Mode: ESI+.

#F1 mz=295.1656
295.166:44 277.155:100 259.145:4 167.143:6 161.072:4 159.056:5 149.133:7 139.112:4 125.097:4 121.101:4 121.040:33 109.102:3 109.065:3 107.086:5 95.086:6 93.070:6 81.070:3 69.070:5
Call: Ion C15H23N2O4+, likely [M+H]+ of C15H22N2O4; structure open. Estimated probability 0.86. Eluted at 3.2 min.
Peak formulas, by exact mass: 69.070: C5H9+; 93.070: C7H9+; 95.086: C7H11+; 107.086: C8H11+ loss of C7H12N2O4; 121.040: C6H5N2O+ loss of C9H18O3; 121.101: C9H13+ loss of C6H10N2O4; 149.133: C11H17+ loss of C4H6N2O4; 159.056: C9H7N2O+ loss of C6H16O3; 167.143: C11H19O+ loss of C4H4N2O3; 259.145: C15H19N2O2+ loss of 2 H2O; 277.155: C15H21N2O3+ loss of H2O; 295.166: precursor

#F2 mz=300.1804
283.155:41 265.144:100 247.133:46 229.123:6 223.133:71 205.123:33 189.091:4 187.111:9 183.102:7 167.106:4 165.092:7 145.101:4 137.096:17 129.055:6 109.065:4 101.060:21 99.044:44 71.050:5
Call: Ion C15H26NO5+, likely [M+NH4]+ of C15H22O5; structure open. Estimated probability 0.99. Eluted at 3.2 min.
Peak formulas, by exact mass: 71.050: C4H7O+; 99.044: C5H7O2+; 101.060: C5H9O2+ loss of C10H17NO3; 109.065: C7H9O+ loss of C8H17NO4; 129.055: C6H9O3+ loss of C9H17NO2; 137.096: C9H13O+ loss of C6H13NO4; 145.101: C11H13+ loss of C4H13NO5; 165.092: C10H13O2+ loss of C5H13NO3; 167.106: C10H15O2+ loss of C5H11NO3; 183.102: C10H15O3+ loss of C5H11NO2; 187.111: C13H15O+ loss of C2H11NO4; 189.091: C12H13O2+ loss of C3H13NO3; 205.123: C13H17O2+ loss of C2H9NO3; 223.133: C13H19O3+ loss of C2H7NO2; 229.123: C15H17O2+ loss of H9NO3; 247.133: C15H19O3+ loss of 2 H2O + NH3; 265.144: C15H21O4+ loss of H2O + NH3; 283.155: C15H23O5+ loss of NH3
Ranked candidates for C15H22O5 [M+NH4]+: 2,5,8,11,14-Pentadecanepentone, CC(=O)CCC(=O)CCC(=O)CCC(=O)CCC(C)=O: 0.13; not listed: 0.87

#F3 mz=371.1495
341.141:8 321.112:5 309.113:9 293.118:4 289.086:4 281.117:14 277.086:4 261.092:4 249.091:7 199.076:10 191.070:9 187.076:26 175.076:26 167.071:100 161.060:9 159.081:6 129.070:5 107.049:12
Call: Tentative composition C21H23O6+. Estimated probability 0.88. Eluted at 3.2 min.
Peak formulas, by exact mass: 107.049: C7H7O+; 129.070: C10H9+; 159.081: C11H11O+; 161.060: C10H9O2+; 167.071: C9H11O3+; 175.076: C11H11O2+ loss of C10H12O4; 187.076: C12H11O2+ loss of C9H12O4; 191.070: C11H11O3+ loss of C10H12O3; 199.076: C13H11O2+ loss of C8H12O4; 249.091: C17H13O2+ loss of C4H10O4; 277.086: C18H13O3+ loss of C3H10O3; 281.117: C18H17O3+ loss of C3H6O3; 289.086: C19H13O3+ loss of C2H10O3; 309.113: C19H17O4+ loss of C2H6O2; 321.112: C20H17O4+ loss of CH6O2

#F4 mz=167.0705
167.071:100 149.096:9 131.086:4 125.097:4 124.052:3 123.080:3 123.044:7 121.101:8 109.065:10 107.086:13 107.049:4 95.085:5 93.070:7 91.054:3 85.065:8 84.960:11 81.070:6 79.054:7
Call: The ion is C9H11O3+. Possibly formed in the source. Estimated probability 1.00. Eluted at 3.2 min.
Peak formulas, by exact mass: 79.054: C6H7+ loss of C3H4O3; 81.070: C6H9+ loss of C3H2O3; 85.065: C5H9O+ loss of C4H2O2; 91.054: C7H7+ loss of C2H4O3; 93.070: C7H9+ loss of C2H2O3; 95.085: C7H11+ loss of C2O3; 107.049: C7H7O+ loss of C2H4O2; 109.065: C7H9O+ loss of C2H2O2; 123.044: C7H7O2+ loss of C2H4O; 123.080: C8H11O+ loss of CO2; 124.052: C7H8O2+•; 167.071: precursor

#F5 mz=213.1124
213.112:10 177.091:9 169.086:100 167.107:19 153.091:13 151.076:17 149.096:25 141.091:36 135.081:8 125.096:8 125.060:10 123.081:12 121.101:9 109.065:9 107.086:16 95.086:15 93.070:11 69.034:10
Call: The ion is C11H17O4+. Estimated probability 1.00. Eluted at 3.2 min.
Peak formulas, by exact mass: 69.034: C4H5O+ loss of C7H12O3; 93.070: C7H9+ loss of C4H8O4; 95.086: C7H11+ loss of C4H6O4; 107.086: C8H11+ loss of C3H6O4; 109.065: C7H9O+ loss of C4H8O3; 121.101: C9H13+ loss of C2H4O4; 123.081: C8H11O+ loss of C3H6O3; 125.060: C7H9O2+ loss of C4H8O2; 125.096: C8H13O+ loss of C3H4O3; 135.081: C9H11O+ loss of C2H6O3; 141.091: C8H13O2+ loss of C3H4O2; 149.096: C10H13O+ loss of CH2O2 + H2O; 151.076: C9H11O2+ loss of C2H6O2; 153.091: C9H13O2+ loss of C2H4O2; 167.107: C10H15O2+ loss of CH2O2; 169.086: C9H13O3+ loss of C2H4O; 177.091: C11H13O2+ loss of 2 H2O; 213.112: precursor

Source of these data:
Species: Homo sapiens
Instrument: Q Exactive
Study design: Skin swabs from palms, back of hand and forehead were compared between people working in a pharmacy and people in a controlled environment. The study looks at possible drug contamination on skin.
Run details: material: skin swab
Title: Pharm vs Control Skin study
